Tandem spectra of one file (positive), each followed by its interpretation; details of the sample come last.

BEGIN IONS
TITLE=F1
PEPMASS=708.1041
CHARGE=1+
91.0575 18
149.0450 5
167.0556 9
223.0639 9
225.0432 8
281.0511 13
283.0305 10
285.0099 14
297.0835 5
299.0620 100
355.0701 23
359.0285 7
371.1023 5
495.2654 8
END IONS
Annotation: Unassigned. Retention time: 11.7 min.

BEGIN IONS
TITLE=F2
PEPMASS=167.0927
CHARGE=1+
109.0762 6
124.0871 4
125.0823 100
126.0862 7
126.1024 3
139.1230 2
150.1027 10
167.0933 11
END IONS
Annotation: Ion C7H11N4O+, likely [M+H]+ of C7H10N4O; structure open. Likely class: Organonitrogen compounds. Retention time: 11.8 min.
Ranked candidates for C7H10N4O [M+H]+: 6% CC(=O)Nc1nc(C)nc(C)n1 (in silico); 5% CC(=O)Nc1nnc(C)c(C)n1 (in silico); 4% N-[6-(methylamino)pyrimidin-4-yl]acetamide, CNc1cc(NC(C)=O)ncn1; 85% something else
Annotated peaks: 167.0933 C7H11N4O+ (precursor); 125.0823 C5H9N4+ loss of C2H2O; 124.0871 C6H10N3+ loss of HNCO; 109.0762 C6H9N2+ loss of CH2N2O

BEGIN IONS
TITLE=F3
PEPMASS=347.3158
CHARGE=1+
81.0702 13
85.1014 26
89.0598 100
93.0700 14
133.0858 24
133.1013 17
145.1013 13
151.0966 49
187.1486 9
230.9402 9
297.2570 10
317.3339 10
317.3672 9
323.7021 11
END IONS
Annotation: Ion C20H43O4+, likely [M+H]+ of C20H42O4; structure open. Likely class: Organooxygen compounds. Retention time: 11.5 min.
Ranked candidates for C20H42O4 [M+H]+: 53% 2-[2-(2-tetradecoxyethoxy)ethoxy]ethanol, CCCCCCCCCCCCCCOCCOCCOCCO; 47% something else
Annotated peaks: 151.0966 C6H15O4+; 133.1013 C10H13+; 93.0700 C7H9+; 85.1014 C6H13+; 81.0702 C6H9+

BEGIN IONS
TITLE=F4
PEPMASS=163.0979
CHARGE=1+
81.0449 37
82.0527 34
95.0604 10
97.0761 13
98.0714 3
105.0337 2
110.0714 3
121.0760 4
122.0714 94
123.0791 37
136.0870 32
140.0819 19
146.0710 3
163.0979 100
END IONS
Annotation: The ion is C8H11N4+. Retention time: 11.7 min.
Annotated peaks: 163.0979 C8H11N4+ (precursor); 136.0870 C7H10N3+ loss of HCN; 123.0791 C6H9N3+•; 122.0714 C6H8N3+ loss of C2H3N; 121.0760 C7H9N2+ loss of CH2N2; 97.0761 C5H9N2+ loss of C3H2N2; 95.0604 C5H7N2+ loss of C3H4N2; 81.0449 C4H5N2+ loss of C4H6N2

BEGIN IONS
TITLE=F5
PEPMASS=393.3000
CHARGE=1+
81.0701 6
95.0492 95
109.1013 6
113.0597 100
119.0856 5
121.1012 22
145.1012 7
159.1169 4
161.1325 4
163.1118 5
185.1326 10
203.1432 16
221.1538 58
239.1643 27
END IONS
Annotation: The ion is C24H41O4+. Retention time: 11.1 min.
Annotated peaks: 239.1643 C14H23O3+; 221.1538 C14H21O2+; 203.1432 C14H19O+; 185.1326 C14H17+; 163.1118 C11H15O+; 161.1325 C12H17+; 159.1169 C12H15+; 145.1012 C11H13+; 121.1012 C9H13+; 119.0856 C9H11+; 113.0597 C6H9O2+; 109.1013 C8H13+; 95.0492 C6H7O+; 81.0701 C6H9+

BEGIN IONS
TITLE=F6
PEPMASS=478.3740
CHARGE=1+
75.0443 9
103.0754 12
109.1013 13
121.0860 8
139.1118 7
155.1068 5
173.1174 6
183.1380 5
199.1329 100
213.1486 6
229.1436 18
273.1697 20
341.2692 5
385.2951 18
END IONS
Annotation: Ion C25H52NO7+, likely [M+NH4]+ of C25H48O7; structure open. Retention time: 11.2 min.
Annotated peaks: 385.2951 C22H41O5+ loss of C3H11NO2; 229.1436 C12H21O4+; 213.1486 C12H21O3+; 199.1329 C11H19O3+; 183.1380 C11H19O2+; 173.1174 C9H17O3+; 155.1068 C9H15O2+; 139.1118 C9H15O+; 121.0860 C5H13O3+; 109.1013 C8H13+; 103.0754 C5H11O2+; 75.0443 C3H7O2+

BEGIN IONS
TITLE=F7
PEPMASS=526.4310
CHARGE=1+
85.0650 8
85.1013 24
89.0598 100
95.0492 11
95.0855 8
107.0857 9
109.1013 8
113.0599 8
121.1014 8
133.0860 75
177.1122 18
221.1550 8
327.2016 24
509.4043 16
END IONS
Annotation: Ion C27H60NO8+, likely [M+NH4]+ of C27H56O8; structure open. Likely class: Organooxygen compounds. Retention time: 11.0 min.
Ranked candidates for C27H56O8 [M+NH4]+: 30% CCCCCCCCCCCCCOCCOCCOCCOCCOCCOCCOCCO; 16% CC(C)CCCCCCCCCCOCCOCCOCCOCCOCCOCCOCCO; 54% something else
Annotated peaks: 509.4043 C27H57O8+ loss of NH3; 327.2016 C14H31O8+; 121.1014 C9H13+; 113.0599 C6H9O2+; 109.1013 C8H13+; 107.0857 C8H11+; 95.0855 C7H11+; 95.0492 C6H7O+; 85.1013 C6H13+; 85.0650 C5H9O+

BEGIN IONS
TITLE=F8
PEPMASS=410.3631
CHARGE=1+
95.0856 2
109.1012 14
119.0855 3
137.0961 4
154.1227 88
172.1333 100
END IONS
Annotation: Ion C25H48NO3+, likely [M+H]+ of C25H47NO3; structure open. Retention time: 11.5 min.
Ranked candidates for C25H47NO3 [M+H]+: 15% CCCCCCCCCCCCCCCC(=O)NCC1(CC(=O)O)CCCCC1 (in silico); 5% 2-(hexadecanoylamino)-6-methyl-5-methylideneheptanoic acid, C=C(CCC(NC(=O)CCCCCCCCCCCCCCC)C(=O)O)C(C)C; 80% something else
Annotated peaks: 172.1333 C9H18NO2+; 154.1227 C9H16NO+; 137.0961 C9H13O+; 109.1012 C8H13+

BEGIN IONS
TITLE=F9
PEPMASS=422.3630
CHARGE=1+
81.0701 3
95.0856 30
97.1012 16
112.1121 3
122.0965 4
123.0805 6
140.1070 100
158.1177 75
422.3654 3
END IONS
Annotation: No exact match. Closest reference: FA 18:1 amide of gamma-aminobutyric acid ([M+H]+ 368.3159), shifted by +54.0470 (+C4H6). So [M+H]+ of C26H47NO3. The scaffold is a hypothesis. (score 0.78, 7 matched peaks). Retention time: 11.4 min.
Annotated peaks: 422.3654 C26H48NO3+ (precursor); 158.1177 C8H16NO2+; 140.1070 C8H14NO+; 123.0805 C8H11O+; 97.1012 C7H13+; 95.0856 C7H11+; 81.0701 C6H9+

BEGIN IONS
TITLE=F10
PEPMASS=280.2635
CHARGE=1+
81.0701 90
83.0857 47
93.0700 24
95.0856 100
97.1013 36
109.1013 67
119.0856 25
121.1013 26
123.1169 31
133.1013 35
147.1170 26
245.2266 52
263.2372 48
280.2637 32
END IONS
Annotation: The ion is C18H34NO+. Likely class: Fatty Acyls. Retention time: 11.2 min.
Annotated peaks: 280.2637 C18H34NO+ (precursor); 263.2372 C18H31O+ loss of NH3; 245.2266 C18H29+ loss of H2O + NH3; 147.1170 C11H15+; 133.1013 C10H13+; 123.1169 C9H15+; 121.1013 C9H13+; 119.0856 C9H11+; 109.1013 C8H13+; 97.1013 C7H13+; 95.0856 C7H11+; 93.0700 C7H9+; 83.0857 C6H11+; 81.0701 C6H9+

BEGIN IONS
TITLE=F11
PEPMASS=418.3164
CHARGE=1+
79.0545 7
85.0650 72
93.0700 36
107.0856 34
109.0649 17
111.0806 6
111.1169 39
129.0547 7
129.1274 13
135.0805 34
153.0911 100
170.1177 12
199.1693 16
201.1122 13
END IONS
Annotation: Ion C22H44NO6+, likely [M+NH4]+ of C22H40O6; structure open. Retention time: 11.2 min.
Annotated peaks: 201.1122 C10H17O4+; 199.1693 C12H23O2+; 170.1177 C9H16NO2+; 153.0911 C9H13O2+; 135.0805 C9H11O+; 129.1274 C8H17O+; 129.0547 C6H9O3+; 111.1169 C8H15+; 111.0806 C7H11O+; 109.0649 C7H9O+; 107.0856 C8H11+; 93.0700 C7H9+; 85.0650 C5H9O+; 79.0545 C6H7+

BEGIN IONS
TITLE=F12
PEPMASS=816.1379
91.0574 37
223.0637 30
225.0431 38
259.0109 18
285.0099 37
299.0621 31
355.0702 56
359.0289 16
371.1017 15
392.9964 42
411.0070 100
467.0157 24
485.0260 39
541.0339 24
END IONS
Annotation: Unassigned. Retention time: 11.6 min.

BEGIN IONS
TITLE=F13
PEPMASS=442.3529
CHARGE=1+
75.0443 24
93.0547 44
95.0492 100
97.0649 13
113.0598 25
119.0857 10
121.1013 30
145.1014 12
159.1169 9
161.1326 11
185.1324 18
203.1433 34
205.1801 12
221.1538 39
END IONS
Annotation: The ion is C25H48NO5+. Retention time: 11.2 min.
Annotated peaks: 221.1538 C14H21O2+; 205.1801 C11H25O3+; 203.1433 C14H19O+; 185.1324 C14H17+; 161.1326 C12H17+; 159.1169 C12H15+; 145.1014 C11H13+; 121.1013 C9H13+; 119.0857 C9H11+; 113.0598 C6H9O2+; 97.0649 C6H9O+; 95.0492 C6H7O+; 93.0547 C3H9O3+; 75.0443 C3H7O2+

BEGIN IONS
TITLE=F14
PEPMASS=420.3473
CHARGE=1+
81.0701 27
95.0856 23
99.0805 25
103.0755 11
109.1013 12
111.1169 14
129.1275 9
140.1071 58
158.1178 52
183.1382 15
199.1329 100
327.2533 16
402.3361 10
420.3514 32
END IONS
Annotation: Ion C26H46NO3+, likely [M+H]+ of C26H45NO3; structure open. Retention time: 11.1 min.
Annotated peaks: 420.3514 C26H46NO3+ (precursor); 402.3361 C26H44NO2+ loss of H2O; 199.1329 C11H19O3+; 183.1382 C11H19O2+; 158.1178 C8H16NO2+; 140.1071 C8H14NO+; 129.1275 C8H17O+; 111.1169 C8H15+; 109.1013 C8H13+; 103.0755 C5H11O2+; 99.0805 C6H11O+; 95.0856 C7H11+; 81.0701 C6H9+

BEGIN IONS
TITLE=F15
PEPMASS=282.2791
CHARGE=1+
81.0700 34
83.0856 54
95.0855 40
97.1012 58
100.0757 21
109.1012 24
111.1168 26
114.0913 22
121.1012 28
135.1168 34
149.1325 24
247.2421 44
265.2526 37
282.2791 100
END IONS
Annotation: The ion is C18H36NO+. Likely class: Fatty Acyls. Retention time: 11.3 min.
Annotated peaks: 282.2791 C18H36NO+ (precursor); 265.2526 C18H33O+ loss of NH3; 247.2421 C18H31+ loss of H2O + NH3; 149.1325 C11H17+; 135.1168 C10H15+; 121.1012 C9H13+; 114.0913 C6H12NO+; 111.1168 C8H15+; 109.1012 C8H13+; 100.0757 C5H10NO+; 97.1012 C7H13+; 95.0855 C7H11+; 83.0856 C6H11+; 81.0700 C6H9+

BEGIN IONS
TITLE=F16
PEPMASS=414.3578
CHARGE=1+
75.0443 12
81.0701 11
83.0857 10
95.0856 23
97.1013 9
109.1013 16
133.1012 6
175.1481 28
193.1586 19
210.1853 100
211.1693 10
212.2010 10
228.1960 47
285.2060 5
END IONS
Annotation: Tentative composition C24H48NO4+. Retention time: 11.3 min.
Annotated peaks: 285.2060 C16H29O4+; 228.1960 C13H26NO2+; 212.2010 C13H26NO+; 211.1693 C13H23O2+; 210.1853 C13H24NO+; 193.1586 C13H21O+; 175.1481 C13H19+; 133.1012 C10H13+; 109.1013 C8H13+; 97.1013 C7H13+; 95.0856 C7H11+; 83.0857 C6H11+; 81.0701 C6H9+; 75.0443 C3H7O2+

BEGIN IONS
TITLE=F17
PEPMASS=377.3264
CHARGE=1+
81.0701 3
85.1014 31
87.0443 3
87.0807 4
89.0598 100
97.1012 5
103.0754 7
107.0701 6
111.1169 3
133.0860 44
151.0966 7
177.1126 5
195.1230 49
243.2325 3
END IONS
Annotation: Ion C21H45O5+, likely [M+H]+ of C21H44O5; structure open. Likely class: Organooxygen compounds. Retention time: 11.1 min.
Ranked candidates for C21H44O5 [M+H]+: 43% 2-[2-[2-(2-tridecoxyethoxy)ethoxy]ethoxy]ethanol, CCCCCCCCCCCCCOCCOCCOCCOCCO; 5% 2-[2-[2-[2-(11-methyldodecoxy)ethoxy]ethoxy]ethoxy]ethanol, CC(C)CCCCCCCCCCOCCOCCOCCOCCO; 52% something else
Annotated peaks: 195.1230 C8H19O5+; 151.0966 C6H15O4+; 107.0701 C4H11O3+; 103.0754 C5H11O2+; 97.1012 C7H13+; 85.1014 C6H13+

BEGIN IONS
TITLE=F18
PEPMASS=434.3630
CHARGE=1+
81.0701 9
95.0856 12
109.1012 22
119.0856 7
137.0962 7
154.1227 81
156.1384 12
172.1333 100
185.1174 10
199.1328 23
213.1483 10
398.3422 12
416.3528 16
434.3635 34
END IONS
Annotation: The ion is C27H48NO3+. Retention time: 11.2 min.
Annotated peaks: 434.3635 C27H48NO3+ (precursor); 416.3528 C27H46NO2+ loss of H2O; 398.3422 C27H44NO+ loss of 2 H2O; 213.1483 C12H21O3+; 199.1328 C11H19O3+; 185.1174 C10H17O3+; 172.1333 C9H18NO2+; 156.1384 C9H18NO+; 154.1227 C9H16NO+; 137.0962 C9H13O+; 119.0856 C9H11+; 109.1012 C8H13+; 95.0856 C7H11+; 81.0701 C6H9+

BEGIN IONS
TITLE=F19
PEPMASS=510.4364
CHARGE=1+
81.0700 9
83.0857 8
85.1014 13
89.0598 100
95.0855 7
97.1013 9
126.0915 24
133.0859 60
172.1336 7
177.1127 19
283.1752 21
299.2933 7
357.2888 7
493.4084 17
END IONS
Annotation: The ion is C27H60NO7+. Likely class: Organooxygen compounds. Retention time: 11.7 min.
Annotated peaks: 283.1752 C12H27O7+; 172.1336 C9H18NO2+; 97.1013 C7H13+; 95.0855 C7H11+; 85.1014 C6H13+; 83.0857 C6H11+; 81.0700 C6H9+

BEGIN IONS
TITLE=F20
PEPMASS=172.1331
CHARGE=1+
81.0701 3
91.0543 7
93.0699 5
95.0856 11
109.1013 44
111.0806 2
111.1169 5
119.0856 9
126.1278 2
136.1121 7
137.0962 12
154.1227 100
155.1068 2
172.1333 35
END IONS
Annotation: Level 2: gabapentin | C9H17NO2 | [M+H]+ | NCC1(CC(=O)O)CCCCC1. Class: Organic acids and derivatives > Carboxylic acids and derivatives. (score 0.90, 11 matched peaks). Retention time: 11.5 min.
Annotated peaks: 172.1333 C9H18NO2+ (precursor); 155.1068 C9H15O2+ loss of NH3; 154.1227 C9H16NO+ loss of H2O; 137.0962 C9H13O+ loss of H2O + NH3; 136.1121 C9H14N+ loss of 2 H2O; 126.1278 C8H16N+ loss of CH2O2; 119.0856 C9H11+ loss of 2 H2O + NH3; 109.1013 C8H13+ loss of CH5NO2; 95.0856 C7H11+ loss of C2H7NO2; 93.0699 C7H9+ loss of C2H9NO2; 91.0543 C7H7+ loss of C2H11NO2; 81.0701 C6H9+ loss of C3H9NO2

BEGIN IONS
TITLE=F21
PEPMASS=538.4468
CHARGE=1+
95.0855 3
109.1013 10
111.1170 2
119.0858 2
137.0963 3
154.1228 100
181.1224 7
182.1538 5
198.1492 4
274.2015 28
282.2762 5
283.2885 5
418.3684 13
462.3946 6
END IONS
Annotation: Ion C32H60NO5+, likely [M+H]+ of C32H59NO5; structure open. Retention time: 11.6 min.
Ranked candidates for C32H59NO5 [M+H]+: 16% CCCCCCCCC=CCCCCCCCC(=O)NCC1(CC(=O)OCCOCCOC)CCCCC1 (in silico); 84% something else
Annotated peaks: 462.3946 C29H52NO3+ loss of C3H8O2; 418.3684 C27H48NO2+; 274.2015 C14H28NO4+; 182.1538 C11H20NO+; 181.1224 C11H17O2+; 154.1228 C9H16NO+; 109.1013 C8H13+

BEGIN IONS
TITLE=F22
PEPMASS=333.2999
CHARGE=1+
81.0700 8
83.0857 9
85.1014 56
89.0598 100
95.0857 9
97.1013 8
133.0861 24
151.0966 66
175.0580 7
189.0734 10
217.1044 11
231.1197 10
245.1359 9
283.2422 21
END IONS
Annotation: The ion is C19H41O4+. Likely class: Organooxygen compounds. Possibly formed in the source. Retention time: 11.0 min.
Annotated peaks: 151.0966 C6H15O4+; 97.1013 C7H13+; 95.0857 C7H11+; 85.1014 C6H13+; 83.0857 C6H11+; 81.0700 C6H9+

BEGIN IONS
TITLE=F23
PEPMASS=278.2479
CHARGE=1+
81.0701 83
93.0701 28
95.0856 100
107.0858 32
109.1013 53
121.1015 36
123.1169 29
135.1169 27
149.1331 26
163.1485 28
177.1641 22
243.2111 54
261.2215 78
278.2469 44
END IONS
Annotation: The ion is C18H32NO+. Retention time: 11.1 min.
Annotated peaks: 278.2469 C18H32NO+ (precursor); 261.2215 C18H29O+ loss of NH3; 243.2111 C18H27+ loss of H2O + NH3; 177.1641 C13H21+; 163.1485 C12H19+; 149.1331 C11H17+; 135.1169 C10H15+; 123.1169 C9H15+; 121.1015 C9H13+; 109.1013 C8H13+; 107.0858 C8H11+; 95.0856 C7H11+; 93.0701 C7H9+; 81.0701 C6H9+

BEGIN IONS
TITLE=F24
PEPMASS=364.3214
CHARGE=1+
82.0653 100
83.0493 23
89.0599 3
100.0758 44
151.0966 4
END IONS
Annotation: The ion is C23H42NO2+. Retention time: 11.6 min.
Annotated peaks: 100.0758 C5H10NO+; 83.0493 C5H7O+; 82.0653 C5H8N+

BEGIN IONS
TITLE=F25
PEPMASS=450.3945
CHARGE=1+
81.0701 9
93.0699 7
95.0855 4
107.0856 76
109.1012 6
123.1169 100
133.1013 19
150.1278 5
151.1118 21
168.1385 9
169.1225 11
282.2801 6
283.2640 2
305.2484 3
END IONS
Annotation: Tentative composition C28H52NO3+. Retention time: 11.5 min.
Annotated peaks: 282.2801 C18H36NO+; 169.1225 C10H17O2+; 168.1385 C10H18NO+; 151.1118 C10H15O+; 150.1278 C10H16N+; 133.1013 C10H13+; 123.1169 C9H15+; 109.1012 C8H13+; 107.0856 C8H11+; 93.0699 C7H9+; 81.0701 C6H9+

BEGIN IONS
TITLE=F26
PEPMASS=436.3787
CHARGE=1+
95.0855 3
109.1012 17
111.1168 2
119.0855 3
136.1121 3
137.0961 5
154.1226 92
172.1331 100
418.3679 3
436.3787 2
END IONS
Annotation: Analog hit: FA 18:1 amide of gamma-aminobutyric acid | [M+H]+ | delta +68.0626 | +C5H8. Likely C27H49NO3, observed as [M+H]+. The link is tentative. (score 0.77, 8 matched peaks). Retention time: 11.5 min.
Annotated peaks: 436.3787 C27H50NO3+ (precursor); 172.1331 C9H18NO2+; 154.1226 C9H16NO+; 137.0961 C9H13O+; 109.1012 C8H13+; 95.0855 C7H11+

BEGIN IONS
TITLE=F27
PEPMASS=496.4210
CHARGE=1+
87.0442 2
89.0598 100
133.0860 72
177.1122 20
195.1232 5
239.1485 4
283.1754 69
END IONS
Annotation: Ion C26H58NO7+, likely [M+NH4]+ of C26H54O7; structure open. Likely class: Organooxygen compounds. Retention time: 11.3 min.
Ranked candidates for C26H54O7 [M+NH4]+: 30% 3,6,9,12,15,18-Hexaoxadotriacontan-1-ol, CCCCCCCCCCCCCCOCCOCCOCCOCCOCCOCCO; 7% CCCCCCCCCCCCC(C)OCCOCCOCCOCCOCCOCCO (in silico); 63% something else
Annotated peaks: 283.1754 C12H27O7+; 239.1485 C10H23O6+; 195.1232 C8H19O5+

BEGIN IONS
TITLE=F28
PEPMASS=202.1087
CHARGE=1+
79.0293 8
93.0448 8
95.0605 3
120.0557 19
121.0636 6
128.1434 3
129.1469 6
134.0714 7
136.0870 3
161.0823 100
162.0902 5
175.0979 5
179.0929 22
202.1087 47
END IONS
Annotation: The ion is C10H12N5+. Retention time: 11.7 min.
Annotated peaks: 202.1087 C10H12N5+ (precursor); 175.0979 C9H11N4+ loss of HCN; 161.0823 C8H9N4+ loss of C2H3N; 134.0714 C7H8N3+ loss of C3H4N2; 120.0557 C6H6N3+ loss of C4H6N2; 93.0448 C5H5N2+; 79.0293 C4H3N2+

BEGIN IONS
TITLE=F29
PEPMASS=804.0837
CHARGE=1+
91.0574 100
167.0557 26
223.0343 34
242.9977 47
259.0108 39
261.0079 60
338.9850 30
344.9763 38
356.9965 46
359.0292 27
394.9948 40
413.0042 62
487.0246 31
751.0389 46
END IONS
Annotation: Unassigned. Retention time: 11.4 min.

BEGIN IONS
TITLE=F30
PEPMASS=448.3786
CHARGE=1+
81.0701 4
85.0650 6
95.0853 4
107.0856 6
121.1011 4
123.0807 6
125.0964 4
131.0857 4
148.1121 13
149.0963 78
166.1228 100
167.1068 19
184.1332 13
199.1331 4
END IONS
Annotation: The ion is C28H50NO3+. Retention time: 11.5 min.
Annotated peaks: 199.1331 C11H19O3+; 184.1332 C10H18NO2+; 167.1068 C10H15O2+; 166.1228 C10H16NO+; 149.0963 C10H13O+; 148.1121 C10H14N+; 131.0857 C10H11+; 125.0964 C8H13O+; 123.0807 C8H11O+; 107.0856 C8H11+; 85.0650 C5H9O+; 81.0701 C6H9+

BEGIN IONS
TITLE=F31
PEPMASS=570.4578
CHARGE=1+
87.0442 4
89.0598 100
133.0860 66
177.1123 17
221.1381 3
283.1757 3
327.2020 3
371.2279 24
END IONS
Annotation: Ion C29H64NO9+, likely [M+NH4]+ of C29H60O9; structure open. Likely class: Organooxygen compounds. Retention time: 11.1 min.
Ranked candidates for C29H60O9 [M+NH4]+: 26% CCCCCCCCCCCC(C)OCCOCCOCCOCCOCCOCCOCCOCCO; 14% CCCCCCCCCCCCCOCCOCCOCCOCCOCCOCCOCCOCCO; 4% CCCCCCCCCCC(CC)OCCOCCOCCOCCOCCOCCOCCOCCO (in silico); 3% CCCCCCC(CCCCCC)OCCOCCOCCOCCOCCOCCOCCOCCO (in silico); 53% something else
Annotated peaks: 371.2279 C16H35O9+; 177.1123 C8H17O4+; 133.0860 C6H13O3+; 89.0598 C4H9O2+; 87.0442 C4H7O2+

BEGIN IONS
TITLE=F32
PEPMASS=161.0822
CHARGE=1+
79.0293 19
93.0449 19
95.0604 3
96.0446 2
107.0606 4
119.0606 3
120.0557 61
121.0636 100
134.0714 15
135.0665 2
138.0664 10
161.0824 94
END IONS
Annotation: The ion is C8H9N4+. Retention time: 11.5 min.
Annotated peaks: 161.0824 C8H9N4+ (precursor); 134.0714 C7H8N3+ loss of HCN; 121.0636 C6H7N3+•; 120.0557 C6H6N3+ loss of C2H3N; 107.0606 C6H7N2+ loss of C2H2N2; 93.0449 C5H5N2+ loss of C3H4N2; 79.0293 C4H3N2+ loss of C4H6N2

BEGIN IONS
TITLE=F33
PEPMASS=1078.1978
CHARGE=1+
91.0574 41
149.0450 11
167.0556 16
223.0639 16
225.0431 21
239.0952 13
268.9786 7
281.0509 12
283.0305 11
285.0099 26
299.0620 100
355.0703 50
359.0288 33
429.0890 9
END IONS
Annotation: No annotation. Retention time: 11.5 min.

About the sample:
Source given for the study: environmental samples
Acquired on: Q Exactive
Study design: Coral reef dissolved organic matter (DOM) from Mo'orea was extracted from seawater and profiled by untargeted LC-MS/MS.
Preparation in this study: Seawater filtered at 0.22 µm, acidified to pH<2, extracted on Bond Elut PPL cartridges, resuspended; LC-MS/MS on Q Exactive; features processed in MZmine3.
Sample: method: Q Exactive LC-MS/MS, PPL extract; setting: coral reef, Mo'orea; material: seawater DOM (PPL extract)
Dataset: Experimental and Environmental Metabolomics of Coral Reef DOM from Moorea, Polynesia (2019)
